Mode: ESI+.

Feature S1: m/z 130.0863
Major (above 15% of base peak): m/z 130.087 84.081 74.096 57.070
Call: Likely formula C6H11NO2 ([M+H]+, ion C6H12NO2+). Eluted at 620 s.
Candidates for C6H11NO2 [M+H]+, with the chance of each: Pipecolic acid, O=C(O)C1CCCCN1 (21%); 2-imino-4-methylpentanoic acid, CC(C)CC(=N)C(=O)O (3%); not listed (76%)

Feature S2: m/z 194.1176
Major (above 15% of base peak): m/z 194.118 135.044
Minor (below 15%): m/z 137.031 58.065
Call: Likely formula C11H15NO2 ([M+H]+, ion C11H16NO2+). Eluted at 622 s.
Candidates for C11H15NO2 [M+H]+, with the chance of each: 1,3-Benzodioxolylbutanamine, CCC(N)Cc1ccc2c(c1)OCO2 (26%); 3-[[ethyl(methyl)amino]methyl]benzoic acid, CCN(C)Cc1cccc(C(=O)O)c1 (5%); not listed (69%)

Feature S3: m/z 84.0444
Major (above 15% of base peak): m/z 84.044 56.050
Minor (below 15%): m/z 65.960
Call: The ion is C4H6NO+. Possibly formed in the source. Eluted at 623 s.

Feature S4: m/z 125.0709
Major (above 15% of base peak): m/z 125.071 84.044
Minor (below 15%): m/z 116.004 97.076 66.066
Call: The ion is C6H9N2O+. Eluted at 626 s.

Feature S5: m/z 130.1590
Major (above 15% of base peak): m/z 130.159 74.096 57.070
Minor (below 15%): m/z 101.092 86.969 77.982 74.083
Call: The ion is C8H20N+. Class: Organonitrogen compounds. Eluted at 626 s.

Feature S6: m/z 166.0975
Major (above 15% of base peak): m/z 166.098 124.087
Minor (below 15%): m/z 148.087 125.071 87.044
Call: Likely formula C8H11N3O ([M+H]+, ion C8H12N3O+). Eluted at 627 s.
Candidates for C8H11N3O [M+H]+, with the chance of each: CC(=O)Nc1nc(N)ccc1C (in silico) (7%); CC(=O)Nc1ccc(C)c(N)n1 (in silico) (3%); CC(=O)Nc1cc(C)cc(N)n1 (in silico) (3%); not listed (87%)

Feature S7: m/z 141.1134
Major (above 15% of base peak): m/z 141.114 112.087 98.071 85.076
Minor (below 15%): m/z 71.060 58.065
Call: Methenamine, C6H12N4, [M+H]+, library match (level 2). SMILES C1N2CN3CN1CN(C2)C3. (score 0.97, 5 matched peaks). Eluted at 628 s.

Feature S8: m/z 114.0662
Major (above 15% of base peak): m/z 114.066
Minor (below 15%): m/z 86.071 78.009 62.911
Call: Likely formula C4H7N3O ([M+H]+, ion C4H8N3O+). Eluted at 635 s.
Candidates for C4H7N3O [M+H]+, with the chance of each: Creatinine, CN1CC(=O)NC1=N (29%); not listed (71%)

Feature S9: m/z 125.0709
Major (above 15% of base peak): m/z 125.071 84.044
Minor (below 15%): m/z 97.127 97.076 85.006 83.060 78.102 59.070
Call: The ion is C6H9N2O+. Eluted at 635 s.

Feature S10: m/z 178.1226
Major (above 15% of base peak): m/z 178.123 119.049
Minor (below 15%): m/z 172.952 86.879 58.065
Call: Likely formula C11H15NO ([M+H]+, ion C11H16NO+). Eluted at 636 s.
Candidates for C11H16NO [M]+, with the chance of each: [(E)-2-(4-hydroxyphenyl)ethenyl]-trimethylazanium, C[N+](C)(C)C=Cc1ccc(O)cc1 (10%); not listed (90%)

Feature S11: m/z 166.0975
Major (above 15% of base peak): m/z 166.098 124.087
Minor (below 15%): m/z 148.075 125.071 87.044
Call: Likely formula C8H11N3O ([M+H]+, ion C8H12N3O+). Eluted at 637 s.

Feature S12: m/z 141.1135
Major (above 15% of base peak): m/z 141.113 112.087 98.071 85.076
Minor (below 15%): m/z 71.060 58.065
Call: Putatively Methenamine (C6H12N4, [M+H]+): N12CN3CN(CN(C3)C1)C2. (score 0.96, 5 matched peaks). Eluted at 638 s.

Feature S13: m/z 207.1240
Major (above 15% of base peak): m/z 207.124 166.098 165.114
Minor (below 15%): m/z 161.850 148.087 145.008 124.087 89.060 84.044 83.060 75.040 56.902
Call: Likely formula C10H14N4O ([M+H]+, ion C10H15N4O+). Eluted at 642 s.

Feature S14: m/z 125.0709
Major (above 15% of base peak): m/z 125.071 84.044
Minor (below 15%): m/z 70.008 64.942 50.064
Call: The ion is C6H9N2O+. Eluted at 645 s.

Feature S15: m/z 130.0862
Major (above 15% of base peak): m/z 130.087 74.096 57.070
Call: Likely formula C6H11NO2 ([M+H]+, ion C6H12NO2+). Eluted at 645 s.
Candidates for C6H11NO2 [M+H]+, with the chance of each: Pipecolic acid, O=C(O)C1CCCCN1 (38%); N-(2-methylpropyl)-2-oxoacetamide, CC(C)CNC(=O)C=O (4%); not listed (58%)

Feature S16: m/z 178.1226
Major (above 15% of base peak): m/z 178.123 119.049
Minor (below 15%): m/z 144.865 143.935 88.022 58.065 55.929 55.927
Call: The ion is C11H16NO+. Eluted at 646 s.
Candidates for C11H16NO [M]+, with the chance of each: trimethyl(phenacyl)azanium, C[N+](C)(C)CC(=O)c1ccccc1 (25%); (2-formylphenyl)methyl-trimethylazanium, C[N+](C)(C)Cc1ccccc1C=O (11%); trimethyl-(4-methylbenzoyl)azanium, Cc1ccc(C(=O)[N+](C)(C)C)cc1 (5%); not listed (59%)

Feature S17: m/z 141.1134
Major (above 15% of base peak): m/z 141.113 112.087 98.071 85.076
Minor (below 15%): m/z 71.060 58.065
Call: Neutral formula C6H12N4 ([M+H]+); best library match Methenamine, SMILES N12CN3CN(C1)CN(C3)C2. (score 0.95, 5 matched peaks). Eluted at 647 s.

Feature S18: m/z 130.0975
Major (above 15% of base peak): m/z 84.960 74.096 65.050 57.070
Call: Likely formula C5H11N3O ([M+H]+, ion C5H12N3O+). Eluted at 650 s.

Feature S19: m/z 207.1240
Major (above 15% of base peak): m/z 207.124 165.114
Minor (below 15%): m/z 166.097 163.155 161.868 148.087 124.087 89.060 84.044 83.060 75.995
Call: Likely formula C10H14N4O ([M+H]+, ion C10H15N4O+). Eluted at 651 s.

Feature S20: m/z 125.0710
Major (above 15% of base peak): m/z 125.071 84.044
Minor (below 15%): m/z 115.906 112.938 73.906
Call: The ion is C6H9N2O+. Eluted at 654 s.

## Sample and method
Species: Komagataella phaffii
Instrument: Q Exactive HF
Carbon isotope: 12C (unlabelled)
Method: HILIC BEH Amide, positive mode, ddMS2, Q Exactive HF
Project: Komagataella phaffii metabolites BEH Amide 10mM HCOONH4 15min
